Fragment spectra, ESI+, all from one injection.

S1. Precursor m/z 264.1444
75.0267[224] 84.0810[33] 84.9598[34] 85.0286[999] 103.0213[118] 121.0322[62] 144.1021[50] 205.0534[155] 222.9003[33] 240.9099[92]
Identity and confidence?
Fragments are those of a acylcarnitine. Mass fits CAR 4:0;O2, C11H21NO6, as [M+H]+. The places of the oxygens and of any double bond are not determined. Elutes at 0.8 min.
Peaks: 85.0286 C4H5O2+ | 144.1021 C7H14NO2+

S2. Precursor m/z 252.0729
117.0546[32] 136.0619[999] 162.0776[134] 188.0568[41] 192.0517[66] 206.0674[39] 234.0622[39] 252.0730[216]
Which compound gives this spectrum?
Likely formula C9H9N5O4 ([M+H]+, ion C9H10N5O4+). Elutes at 0.9 min.
Ranked candidates for C9H9N5O4 [M+H]+: 0.43 2-(6-aminopurin-9-yl)butanedioic acid, Nc1ncnc2c1ncn2C(CC(=O)O)C(=O)O | 0.33 2-(9H-purin-6-ylamino)butanedioic acid, O=C(O)CC(Nc1ncnc2[nH]cnc12)C(=O)O | 0.24 other
Peaks: 136.0619 C5H6N5+ | 162.0776 C7H8N5+ (C2H2O4 lost) | 188.0568 C8H6N5O+ (CH2O2 + H2O lost) | 192.0517 C7H6N5O2+ (C2H4O2 lost) | 252.0730 C9H10N5O4+ (precursor)

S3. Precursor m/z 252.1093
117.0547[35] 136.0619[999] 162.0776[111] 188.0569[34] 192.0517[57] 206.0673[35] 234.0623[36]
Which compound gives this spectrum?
Composition C10H14N5O3+; not identified further. Elutes at 0.9 min.
Peaks: 136.0619 C5H6N5+ | 162.0776 C7H8N5+ (C3H6O3 lost) | 192.0517 C7H6N5O2+ (C3H8O lost)

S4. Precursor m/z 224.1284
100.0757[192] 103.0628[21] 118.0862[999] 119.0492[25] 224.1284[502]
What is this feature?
Composition C12H18NO3+; not identified further. Elutes at 1.0 min.
Peaks: 100.0757 C5H10NO+ | 118.0862 C5H12NO2+ | 224.1284 C12H18NO3+ (precursor)

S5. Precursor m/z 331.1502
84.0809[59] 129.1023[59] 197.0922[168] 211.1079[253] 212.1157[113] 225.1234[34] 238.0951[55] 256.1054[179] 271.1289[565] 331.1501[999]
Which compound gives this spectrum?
Likely formula C14H22N2O7 ([M+H]+, ion C14H23N2O7+). Elutes at 1.0 min.
Peaks: 84.0809 C5H10N+ | 129.1023 C6H13N2O+ | 197.0922 C9H13N2O3+ | 211.1079 C10H15N2O3+ | 212.1157 C10H16N2O3+• | 225.1234 C11H17N2O3+ | 256.1054 C11H16N2O5+• | 271.1289 C12H19N2O5+ (C2H4O2 lost) | 331.1501 C14H23N2O7+ (precursor)

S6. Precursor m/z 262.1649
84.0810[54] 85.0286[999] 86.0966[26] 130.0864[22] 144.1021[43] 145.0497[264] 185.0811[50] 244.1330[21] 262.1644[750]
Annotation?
CAR 5:0;O, C12H23NO5, [M+H]+; acylcarnitine by its class-specific fragments. Elutes at 1.0 min.
Peaks: 84.0810 C5H10N+ | 85.0286 C4H5O2+ | 144.1021 C7H14NO2+ | 145.0497 C6H9O4+ | 185.0811 C9H13O4+ (C3H11NO lost) | 262.1644 C12H24NO5+ (precursor)

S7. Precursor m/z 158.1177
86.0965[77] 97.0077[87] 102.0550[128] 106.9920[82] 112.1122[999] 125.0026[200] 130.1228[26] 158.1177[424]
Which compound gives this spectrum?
Likely formula C8H15NO2 ([M+H]+, ion C8H16NO2+). Class: Carboxylic acids and derivatives. Elutes at 1.1 min.
Peaks: 86.0965 C5H12N+ (C3H4O2 lost) | 102.0550 C4H8NO2+ (C4H8 lost) | 112.1122 C7H14N+ (CH2O2 lost) | 158.1177 C8H16NO2+ (precursor)

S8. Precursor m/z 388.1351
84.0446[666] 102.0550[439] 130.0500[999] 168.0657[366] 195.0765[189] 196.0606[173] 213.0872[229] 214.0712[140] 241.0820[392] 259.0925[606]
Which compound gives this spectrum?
Composition C15H22N3O9+; not identified further. Class: Carboxylic acids and derivatives. Elutes at 1.3 min.
Peaks: 84.0446 C4H6NO+ | 102.0550 C4H8NO2+ | 130.0500 C5H8NO3+ | 168.0657 C8H10NO3+ | 195.0765 C9H11N2O3+ | 196.0606 C9H10NO4+ | 213.0872 C9H13N2O4+ | 214.0712 C9H12NO5+ | 241.0820 C10H13N2O5+ | 259.0925 C10H15N2O6+

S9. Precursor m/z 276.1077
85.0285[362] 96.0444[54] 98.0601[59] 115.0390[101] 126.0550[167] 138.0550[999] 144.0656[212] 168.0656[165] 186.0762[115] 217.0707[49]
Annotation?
Composition C11H18NO7+; not identified further. Class: Organooxygen compounds. Elutes at 1.4 min.
Peaks: 85.0285 C4H5O2+ | 96.0444 C5H6NO+ | 98.0601 C5H8NO+ | 115.0390 C5H7O3+ | 126.0550 C6H8NO2+ | 138.0550 C7H8NO2+ | 144.0656 C6H10NO3+ | 168.0656 C8H10NO3+ | 186.0762 C8H12NO4+ (C3H6O3 lost) | 217.0707 C9H13O6+ (C2H5NO lost)

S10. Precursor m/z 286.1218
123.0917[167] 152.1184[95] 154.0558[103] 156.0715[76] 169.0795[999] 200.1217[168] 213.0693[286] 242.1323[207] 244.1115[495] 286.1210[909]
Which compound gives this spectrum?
Likely formula C12H19N3O3S ([M+H]+, ion C12H20N3O3S+). Elutes at 1.5 min.
Ranked candidates for C12H19N3O3S [M+H]+: 0.20 CSc1c(CC(C(=O)[O-])N(C)C(C)=O)[n+](C)cn1C (in silico) | 0.80 other
Peaks: 123.0917 C7H11N2+ | 152.1184 C8H14N3+ | 154.0558 C7H10N2S+• | 169.0795 C8H13N2S+ | 200.1217 C9H18N3S+ (C3H2O3 lost) | 213.0693 C9H13N2O2S+ (C3H7NO lost) | 242.1323 C11H20N3OS+ (CO2 lost) | 244.1115 C10H18N3O2S+ (C2H2O lost) | 286.1210 C12H20N3O3S+ (precursor)

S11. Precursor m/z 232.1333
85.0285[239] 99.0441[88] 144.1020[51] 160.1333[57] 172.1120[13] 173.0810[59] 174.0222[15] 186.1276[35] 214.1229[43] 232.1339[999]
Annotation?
Composition C14H18NO2+; not identified further. Elutes at 1.6 min.
Peaks: 85.0285 C4H5O2+ | 99.0441 C5H7O2+ | 144.1020 C7H14NO2+ (C7H4 lost) | 172.1120 C12H14N+ (C2H4O2 lost) | 186.1276 C13H16N+ (CH2O2 lost) | 214.1229 C14H16NO+ (H2O lost) | 232.1339 C14H18NO2+ (precursor)

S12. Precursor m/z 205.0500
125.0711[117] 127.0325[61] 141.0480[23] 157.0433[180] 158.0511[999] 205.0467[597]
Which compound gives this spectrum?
Unknown. Elutes at 1.9 min.

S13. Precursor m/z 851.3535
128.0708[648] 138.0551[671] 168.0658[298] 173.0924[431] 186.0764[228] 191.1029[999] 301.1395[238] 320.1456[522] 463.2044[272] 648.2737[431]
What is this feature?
Likely formula C34H54N6O19 ([M+H]+, ion C34H55N6O19+). Class: Carboxylic acids and derivatives. Elutes at 2.0 min.
Ranked candidates for C34H54N6O19 [M+H]+: 0.06 (NAG)(anNAM)-Aem, CC(=O)NC1C(OC2C3COC(O3)C(NC(C)=O)C2OC(C)C(=O)NC(C)C(=O)NC(CCC(=O)NC(CCCC(N)C(=O)O)C(=O)O)C(=O)O)OC(CO)C(O)C1O | 0.05 CC(=O)NC1C(OC2C3COC(O3)C(NC(C)=O)C2OC(C)C(=O)NC(C)C(=O)NC(CCC(=O)O)C(=O)NC(CCCC(N)C(=O)O)C(=O)O)OC(CO)C(O)C1O | 0.89 other
Peaks: 128.0708 C6H10NO2+ | 138.0551 C7H8NO2+ | 168.0658 C8H10NO3+ | 173.0924 C7H13N2O3+ | 186.0764 C8H12NO4+ | 191.1029 C7H15N2O4+ | 301.1395 C13H21N2O6+ | 320.1456 C12H22N3O7+ | 648.2737 C26H42N5O14+

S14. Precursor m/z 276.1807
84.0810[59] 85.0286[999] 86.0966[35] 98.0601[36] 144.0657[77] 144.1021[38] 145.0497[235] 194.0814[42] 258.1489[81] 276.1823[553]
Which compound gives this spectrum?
Fragments are those of a acylcarnitine. Mass fits CAR 6:0;O, C13H25NO5, as [M+H]+. The places of the oxygens and of any double bond are not determined. Elutes at 2.0 min.
Peaks: 84.0810 C5H10N+ | 85.0286 C4H5O2+ | 144.0657 C6H10NO3+ | 145.0497 C6H9O4+ | 276.1823 C13H26NO5+ (precursor)

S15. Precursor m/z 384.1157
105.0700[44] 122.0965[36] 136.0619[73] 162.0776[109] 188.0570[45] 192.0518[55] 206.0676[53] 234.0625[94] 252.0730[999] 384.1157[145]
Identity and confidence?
S-N6-succinyladenosine, C14H17N5O8, [M+H]+, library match (level 2). SMILES O=C(O)CC(Nc1ncnc2c1ncn2C1OC(CO)C(O)C1O)C(=O)O. Compound class: Nucleosides, nucleotides, and analogues > Purine nucleosides. Elutes at 2.1 min.
Peaks: 136.0619 C5H6N5+ protonated adenine | 162.0776 C7H8N5+ | 188.0570 C8H6N5O+ | 192.0518 C7H6N5O2+ | 206.0676 C8H8N5O2+ | 234.0625 C9H8N5O3+ | 252.0730 C9H10N5O4+ from *n1cnc2c(NC(CC(=O)O)C(=O)O)ncnc21 | 384.1157 C14H18N5O8+ (precursor)

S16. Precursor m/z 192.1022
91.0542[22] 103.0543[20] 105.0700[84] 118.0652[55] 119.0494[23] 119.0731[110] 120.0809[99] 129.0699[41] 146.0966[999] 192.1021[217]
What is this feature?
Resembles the [M+H]+ spectrum of 2-Hydroxy-N-phenylpropanamide (CC(O)C(=O)Nc1ccccc1, m/z 166.0863); the precursor differs by +C2H2. Formula C11H13NO2, [M+H]+. Suggests C2H2 more (two carbons and a double bond). The link is tentative. Elutes at 2.1 min.
Peaks: 91.0542 C7H7+ | 103.0543 C8H7+ (C3H7NO2 lost) | 105.0700 C8H9+ (C3H5NO2 lost) | 118.0652 C8H8N+ (C3H6O2 lost) | 119.0731 C8H9N+• | 120.0809 C8H10N+ (C3H4O2 lost) | 129.0699 C10H9+ (CH5NO2 lost) | 146.0966 C10H12N+ (CH2O2 lost) | 192.1021 C11H14NO2+ (precursor)

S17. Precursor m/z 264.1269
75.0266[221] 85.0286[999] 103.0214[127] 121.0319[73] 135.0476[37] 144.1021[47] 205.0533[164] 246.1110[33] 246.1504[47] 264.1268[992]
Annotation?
Composition C11H22NO4S+; not identified further. Class: Fatty Acyls. Elutes at 2.2 min.
Ranked candidates for C11H21NO4S [M+H]+: 0.30 CSCCC(=O)OC(CC(=O)[O-])C[N+](C)(C)C | 0.70 other
Peaks: 75.0266 C3H7S+ | 85.0286 C4H5O2+ | 103.0214 C4H7OS+ | 121.0319 C4H9O2S+ | 144.1021 C7H14NO2+ | 205.0533 C8H13O4S+ (C3H9N lost) | 264.1268 C11H22NO4S+ (precursor)

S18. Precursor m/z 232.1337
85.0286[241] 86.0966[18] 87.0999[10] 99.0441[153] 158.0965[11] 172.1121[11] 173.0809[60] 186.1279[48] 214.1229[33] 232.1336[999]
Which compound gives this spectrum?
Composition C14H18NO2+; not identified further. Elutes at 2.2 min.
Peaks: 85.0286 C4H5O2+ | 86.0966 C5H12N+ | 99.0441 C5H7O2+ | 158.0965 C11H12N+ (C3H6O2 lost) | 172.1121 C12H14N+ (C2H4O2 lost) | 186.1279 C13H16N+ (CH2O2 lost) | 214.1229 C14H16NO+ (H2O lost) | 232.1336 C14H18NO2+ (precursor)

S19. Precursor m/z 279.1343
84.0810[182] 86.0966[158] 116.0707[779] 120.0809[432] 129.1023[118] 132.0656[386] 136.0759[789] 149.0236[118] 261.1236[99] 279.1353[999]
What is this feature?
C14H18N2O4, [M+H]+: tyrosyl-proline or an isomer (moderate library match). NC(Cc1ccc(O)cc1)C(=O)N1CCCC1C(=O)O. Compound class: Organic acids and derivatives > Carboxylic acids and derivatives. Elutes at 2.2 min.
Peaks: 84.0810 C5H10N+ | 86.0966 C5H12N+ | 116.0707 C5H10NO2+ | 120.0809 C8H10N+ | 132.0656 C5H10NO3+ | 136.0759 C8H10NO+ | 279.1353 C14H19N2O4+ (precursor)

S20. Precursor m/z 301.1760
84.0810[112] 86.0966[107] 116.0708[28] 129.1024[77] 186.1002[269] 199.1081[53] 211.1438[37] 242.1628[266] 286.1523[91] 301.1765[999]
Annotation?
Composition C14H25N2O5+; not identified further. Class: Carboxylic acids and derivatives. Elutes at 2.3 min.
Peaks: 84.0810 C5H10N+ | 86.0966 C5H12N+ | 116.0708 C5H10NO2+ | 129.1024 C6H13N2O+ | 199.1081 C9H15N2O3+ | 211.1438 C11H19N2O2+ (C3H6O3 lost) | 286.1523 C13H22N2O5+• | 301.1765 C14H25N2O5+ (precursor)

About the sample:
Source given for the study: environmental samples
MS platform: Q Exactive
Run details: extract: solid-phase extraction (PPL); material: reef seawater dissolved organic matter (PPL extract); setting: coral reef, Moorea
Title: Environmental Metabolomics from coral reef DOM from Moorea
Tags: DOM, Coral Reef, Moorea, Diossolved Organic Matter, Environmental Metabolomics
